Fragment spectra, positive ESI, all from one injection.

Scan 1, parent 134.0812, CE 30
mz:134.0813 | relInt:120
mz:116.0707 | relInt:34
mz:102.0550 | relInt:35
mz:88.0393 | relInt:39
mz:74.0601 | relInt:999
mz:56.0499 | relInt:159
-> The ion is C5H12NO3+. Likely class: Carboxylic acids and derivatives. It comes off at 5.4 min.
Annotated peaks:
134.0813 = precursor
74.0601 = C3H8NO+ loss of C2H4O2
56.0499 = C3H6N+ loss of C2H6O3

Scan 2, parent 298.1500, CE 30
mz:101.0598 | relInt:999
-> The ion is C11H24NO8+. It comes off at 5.4 min.
Annotated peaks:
101.0598 = C5H9O2+

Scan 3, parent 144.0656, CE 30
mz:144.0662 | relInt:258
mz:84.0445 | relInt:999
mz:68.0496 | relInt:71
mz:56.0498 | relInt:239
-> The ion is C6H10NO3+. It comes off at 5.4 min.
Annotated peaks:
144.0662 = precursor
84.0445 = C4H6NO+ loss of C2H4O2
68.0496 = C4H6N+ loss of C2H4O3
56.0498 = C3H6N+ loss of C3H4O3

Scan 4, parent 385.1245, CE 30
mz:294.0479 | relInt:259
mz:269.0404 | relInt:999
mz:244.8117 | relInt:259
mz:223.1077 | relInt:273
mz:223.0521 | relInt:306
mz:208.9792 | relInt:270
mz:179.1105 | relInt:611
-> Unknown. It comes off at 5.4 min.

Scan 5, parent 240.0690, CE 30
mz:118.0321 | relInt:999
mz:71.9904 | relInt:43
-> C11H14NO3S+; most likely C11H13NO3S as [M+H]+. No structure assigned. It comes off at 5.4 min.
Annotated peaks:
118.0321 = C4H8NOS+
71.9904 = C2H2NS+

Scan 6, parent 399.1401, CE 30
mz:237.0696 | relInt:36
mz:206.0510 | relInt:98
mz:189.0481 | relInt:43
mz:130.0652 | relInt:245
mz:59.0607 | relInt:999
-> The ion is C17H23N2O9+. This ion alone may not settle the call. It comes off at 5.4 min.
Annotated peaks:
130.0652 = C9H8N+
59.0607 = C2H7N2+

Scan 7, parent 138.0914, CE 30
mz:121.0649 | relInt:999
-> The ion is C8H12NO+. It comes off at 5.5 min.
Annotated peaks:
121.0649 = C8H9O+ loss of NH3

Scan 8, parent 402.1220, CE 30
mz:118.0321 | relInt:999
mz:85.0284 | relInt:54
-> The ion is C17H24NO8S+. It comes off at 5.5 min.
Annotated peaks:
118.0321 = C4H8NOS+
85.0284 = C4H5O2+

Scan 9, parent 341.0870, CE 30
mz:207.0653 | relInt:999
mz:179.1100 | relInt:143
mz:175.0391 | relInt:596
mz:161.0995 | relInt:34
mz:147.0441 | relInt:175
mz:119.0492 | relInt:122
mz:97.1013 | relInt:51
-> [M+H]+ of C15H16O9. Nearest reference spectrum Sinapoyl malate, COc1cc(C=CC(=O)OC(CC(=O)O)C(=O)O)cc(OC)c1O; the fit is partial, so an isomer is as likely. It comes off at 5.5 min.
Annotated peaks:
207.0653 = C11H11O4+
175.0391 = C10H7O3+
147.0441 = C9H7O2+
119.0492 = C8H7O+

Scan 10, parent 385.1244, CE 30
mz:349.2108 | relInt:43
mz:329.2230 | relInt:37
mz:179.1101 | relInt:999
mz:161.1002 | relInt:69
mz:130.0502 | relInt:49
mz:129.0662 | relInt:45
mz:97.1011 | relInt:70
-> Not annotated. It comes off at 5.5 min.

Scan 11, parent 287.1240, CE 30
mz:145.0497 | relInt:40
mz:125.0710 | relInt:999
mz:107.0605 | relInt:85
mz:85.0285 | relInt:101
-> C12H19N2O6+; most likely C12H18N2O6 as [M+H]+. No structure assigned. It comes off at 5.5 min.
Annotated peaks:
125.0710 = C6H9N2O+
107.0605 = C6H7N2+
85.0285 = C4H5O2+

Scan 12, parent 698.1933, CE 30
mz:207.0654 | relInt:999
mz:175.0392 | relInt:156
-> C30H36NO18+; most likely C30H32O18 as [M+NH4]+. No structure assigned. It comes off at 5.5 min.
Annotated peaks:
207.0654 = C11H11O4+
175.0392 = C10H7O3+

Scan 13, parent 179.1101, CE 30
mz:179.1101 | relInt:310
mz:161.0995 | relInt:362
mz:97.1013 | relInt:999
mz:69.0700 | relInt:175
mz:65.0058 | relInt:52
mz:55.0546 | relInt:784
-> The ion is C8H19O2S+. It comes off at 5.5 min.
Annotated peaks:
179.1101 = precursor
161.0995 = C8H17OS+ loss of H2O
97.1013 = C7H13+ loss of CH6O2S
69.0700 = C5H9+
65.0058 = CH5OS+
55.0546 = C4H7+

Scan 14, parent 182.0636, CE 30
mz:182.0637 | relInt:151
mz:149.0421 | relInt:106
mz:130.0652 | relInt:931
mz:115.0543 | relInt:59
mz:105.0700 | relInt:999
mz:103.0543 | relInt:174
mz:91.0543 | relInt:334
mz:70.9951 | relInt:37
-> The ion is C9H12NOS+. It comes off at 5.5 min.
Annotated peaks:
182.0637 = precursor
130.0652 = C9H8N+ loss of H4OS
115.0543 = C9H7+ loss of H5NOS
105.0700 = C8H9+ loss of CH3NOS
103.0543 = C8H7+ loss of CH5NOS
91.0543 = C7H7+ loss of C2H5NOS

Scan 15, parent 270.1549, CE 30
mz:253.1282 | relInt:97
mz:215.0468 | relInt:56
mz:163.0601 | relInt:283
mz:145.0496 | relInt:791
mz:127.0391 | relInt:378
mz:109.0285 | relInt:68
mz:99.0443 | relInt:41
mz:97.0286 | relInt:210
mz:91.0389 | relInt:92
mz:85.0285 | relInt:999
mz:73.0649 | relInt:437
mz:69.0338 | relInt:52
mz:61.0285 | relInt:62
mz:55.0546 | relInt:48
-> C10H24NO7+; most likely C10H20O7 as [M+NH4]+. No structure assigned. It comes off at 5.5 min.
Structure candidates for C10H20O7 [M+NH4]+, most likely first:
2,3-Butanediol glucoside, CC(O)C(C)OC1OC(CO)C(O)C(O)C1O: 8%
2-(3-hydroxybutoxy)-6-(hydroxymethyl)oxane-3,4,5-triol, CC(O)CCOC1OC(CO)C(O)C(O)C1O: 5%
none of these: 87%
Annotated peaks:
253.1282 = C10H21O7+ loss of NH3
145.0496 = C6H9O4+
127.0391 = C6H7O3+
109.0285 = C6H5O2+
99.0443 = C5H7O2+
97.0286 = C5H5O2+
91.0389 = C3H7O3+
85.0285 = C4H5O2+
73.0649 = C4H9O+
69.0338 = C4H5O+
61.0285 = C2H5O2+
55.0546 = C4H7+

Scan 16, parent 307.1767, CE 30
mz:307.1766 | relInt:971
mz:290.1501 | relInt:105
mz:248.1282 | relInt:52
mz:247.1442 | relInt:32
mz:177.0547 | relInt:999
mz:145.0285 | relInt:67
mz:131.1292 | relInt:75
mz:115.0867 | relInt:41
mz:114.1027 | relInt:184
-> Putatively Feruloyl agmatine (C15H22N4O3, [M+H]+): COc1cc(C=CC(=O)NCCCCN=C(N)N)ccc1O. It comes off at 5.5 min.
Annotated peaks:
307.1766 = precursor
177.0547 = C10H9O3+ feruloyl acylium
145.0285 = C9H5O2+
131.1292 = C5H15N4+
114.1027 = C5H12N3+

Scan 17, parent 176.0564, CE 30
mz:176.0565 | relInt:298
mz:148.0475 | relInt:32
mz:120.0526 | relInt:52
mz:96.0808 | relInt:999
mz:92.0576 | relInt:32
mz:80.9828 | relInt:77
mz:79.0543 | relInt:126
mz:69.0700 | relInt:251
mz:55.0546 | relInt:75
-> C7H14NS2+; most likely C7H13NS2 as [M+H]+. No structure assigned. It comes off at 5.5 min.
Structure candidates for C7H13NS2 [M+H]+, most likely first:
CSSCCCCCC#N (in silico): 16%
none of these: 84%
Annotated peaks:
176.0565 = precursor
96.0808 = C6H10N+ loss of CH4S2
80.9828 = CH5S2+ loss of C6H9N
79.0543 = C6H7+ loss of CH7NS2
69.0700 = C5H9+
55.0546 = C4H7+

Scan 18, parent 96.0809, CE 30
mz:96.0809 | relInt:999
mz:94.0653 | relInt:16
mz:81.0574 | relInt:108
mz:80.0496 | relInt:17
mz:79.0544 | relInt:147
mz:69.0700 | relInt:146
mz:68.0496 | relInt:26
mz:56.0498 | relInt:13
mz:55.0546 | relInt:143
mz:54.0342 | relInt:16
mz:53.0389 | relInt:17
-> The ion is C6H10N+. Possibly formed in the source. It comes off at 5.5 min.
Annotated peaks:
96.0809 = precursor
80.0496 = C5H6N+ loss of CH4
79.0544 = C6H7+ loss of NH3
69.0700 = C5H9+ loss of HCN
68.0496 = C4H6N+ loss of C2H4
56.0498 = C3H6N+ loss of C3H4
55.0546 = C4H7+ loss of C2H3N
54.0342 = C3H4N+ loss of C3H6
53.0389 = C4H5+ loss of C2H5N

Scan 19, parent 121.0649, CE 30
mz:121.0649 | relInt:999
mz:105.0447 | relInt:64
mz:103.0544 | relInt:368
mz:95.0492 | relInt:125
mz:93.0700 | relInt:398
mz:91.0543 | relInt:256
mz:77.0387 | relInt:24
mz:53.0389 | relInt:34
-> The ion is C8H9O+. It comes off at 5.5 min.
Annotated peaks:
121.0649 = precursor
103.0544 = C8H7+ loss of H2O
95.0492 = C6H7O+ loss of C2H2
93.0700 = C7H9+ loss of CO
91.0543 = C7H7+ loss of CH2O
77.0387 = C6H5+ loss of C2H4O
53.0389 = C4H5+ loss of C4H4O

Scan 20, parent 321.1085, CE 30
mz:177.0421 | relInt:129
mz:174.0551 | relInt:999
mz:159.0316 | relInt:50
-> C15H17N2O6+; most likely C15H16N2O6 as [M+H]+. No structure assigned. It comes off at 5.5 min.
Structure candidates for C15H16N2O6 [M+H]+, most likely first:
COn1cc(C(=O)NC(CCC(=O)O)C(=O)O)c2ccccc21 (in silico): 20%
COc1cccc2[nH]cc(C(=O)NC(CCC(=O)O)C(=O)O)c12 (in silico): 3%
none of these: 77%
Annotated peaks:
177.0421 = C9H7NO3+•
174.0551 = C10H8NO2+

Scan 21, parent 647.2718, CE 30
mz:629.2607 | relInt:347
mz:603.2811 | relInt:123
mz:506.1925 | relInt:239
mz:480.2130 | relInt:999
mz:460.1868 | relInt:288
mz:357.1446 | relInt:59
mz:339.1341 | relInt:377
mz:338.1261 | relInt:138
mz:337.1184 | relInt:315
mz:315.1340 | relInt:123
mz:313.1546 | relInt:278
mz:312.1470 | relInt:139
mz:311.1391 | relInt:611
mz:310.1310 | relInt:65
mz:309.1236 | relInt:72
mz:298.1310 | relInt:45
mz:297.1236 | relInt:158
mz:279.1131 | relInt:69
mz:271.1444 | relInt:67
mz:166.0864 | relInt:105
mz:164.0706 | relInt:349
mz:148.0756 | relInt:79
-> C34H39N4O9+; most likely C34H38N4O9 as [M+H]+. No structure assigned. It comes off at 5.5 min.
Annotated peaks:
629.2607 = C34H37N4O8+ loss of H2O
603.2811 = C33H39N4O7+ loss of CO2
506.1925 = C27H28N3O7+
480.2130 = C26H30N3O6+
460.1868 = C26H26N3O5+
357.1446 = C19H21N2O5+
339.1341 = C19H19N2O4+
338.1261 = C19H18N2O4+•
337.1184 = C19H17N2O4+
315.1340 = C17H19N2O4+
313.1546 = C18H21N2O3+
312.1470 = C18H20N2O3+•
311.1391 = C18H19N2O3+
309.1236 = C18H17N2O3+
297.1236 = C17H17N2O3+
279.1131 = C17H15N2O2+
271.1444 = C16H19N2O2+
166.0864 = C9H12NO2+
164.0706 = C9H10NO2+
148.0756 = C9H10NO+

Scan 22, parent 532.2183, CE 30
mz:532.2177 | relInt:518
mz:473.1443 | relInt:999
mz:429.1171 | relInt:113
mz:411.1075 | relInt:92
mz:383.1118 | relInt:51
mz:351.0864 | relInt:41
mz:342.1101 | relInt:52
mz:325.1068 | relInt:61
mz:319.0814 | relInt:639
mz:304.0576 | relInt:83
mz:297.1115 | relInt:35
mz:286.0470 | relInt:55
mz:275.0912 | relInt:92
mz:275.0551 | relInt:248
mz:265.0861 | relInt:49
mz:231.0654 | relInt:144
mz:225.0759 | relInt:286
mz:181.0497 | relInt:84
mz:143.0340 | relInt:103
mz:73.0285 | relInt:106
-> Best ion formula, uncertain: C27H34NO10+. It comes off at 5.5 min.
Annotated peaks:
532.2177 = precursor
473.1443 = C24H25O10+ loss of C3H9N
429.1171 = C22H21O9+
383.1118 = C21H19O7+
325.1068 = C19H17O5+
319.0814 = C16H15O7+
275.0912 = C15H15O5+
275.0551 = C14H11O6+
265.0861 = C17H13O3+
231.0654 = C13H11O4+
225.0759 = C11H13O5+
181.0497 = C9H9O4+
143.0340 = C6H7O4+
73.0285 = C3H5O2+

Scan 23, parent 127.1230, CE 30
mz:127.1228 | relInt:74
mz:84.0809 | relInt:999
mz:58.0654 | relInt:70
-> The ion is C7H15N2+. It comes off at 5.6 min.
Annotated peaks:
127.1228 = precursor
84.0809 = C5H10N+ loss of C2H5N
58.0654 = C3H8N+ loss of C4H7N

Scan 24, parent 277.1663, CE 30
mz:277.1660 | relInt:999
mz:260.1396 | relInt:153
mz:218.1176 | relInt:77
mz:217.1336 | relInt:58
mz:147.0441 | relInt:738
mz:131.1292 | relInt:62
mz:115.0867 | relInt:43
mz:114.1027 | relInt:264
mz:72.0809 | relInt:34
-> Tentative: Coumaroyl agmatine (C14H20N4O2, [M+H]+), NC(N)=NCCCCNC(=O)C=Cc1ccc(O)cc1, or a close isomer. It comes off at 5.6 min.
Annotated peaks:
277.1660 = precursor
260.1396 = C14H18N3O2+ loss of NH3
218.1176 = C13H16NO2+ loss of CH5N3
217.1336 = C13H17N2O+ loss of CH4N2O
147.0441 = C9H7O2+
131.1292 = C5H15N4+
115.0867 = C5H11N2O+
114.1027 = C5H12N3+
72.0809 = C4H10N+

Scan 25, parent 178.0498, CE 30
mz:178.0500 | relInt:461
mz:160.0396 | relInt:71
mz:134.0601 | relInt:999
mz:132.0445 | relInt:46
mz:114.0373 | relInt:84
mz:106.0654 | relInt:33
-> C9H8NO3+; most likely C9H7NO3 as [M+H]+. No structure assigned. It comes off at 5.6 min.
Annotated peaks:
178.0500 = precursor
160.0396 = C9H6NO2+ loss of H2O
134.0601 = C8H8NO+ loss of CO2
132.0445 = C8H6NO+ loss of CH2O2

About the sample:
Source: Arabidopsis thaliana
Acquired on: Thermo Q Exactive HF hybrid Orbitrap
Sample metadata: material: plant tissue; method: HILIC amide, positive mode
Data set: Arabidopsis Nit1 knockout metabolomics
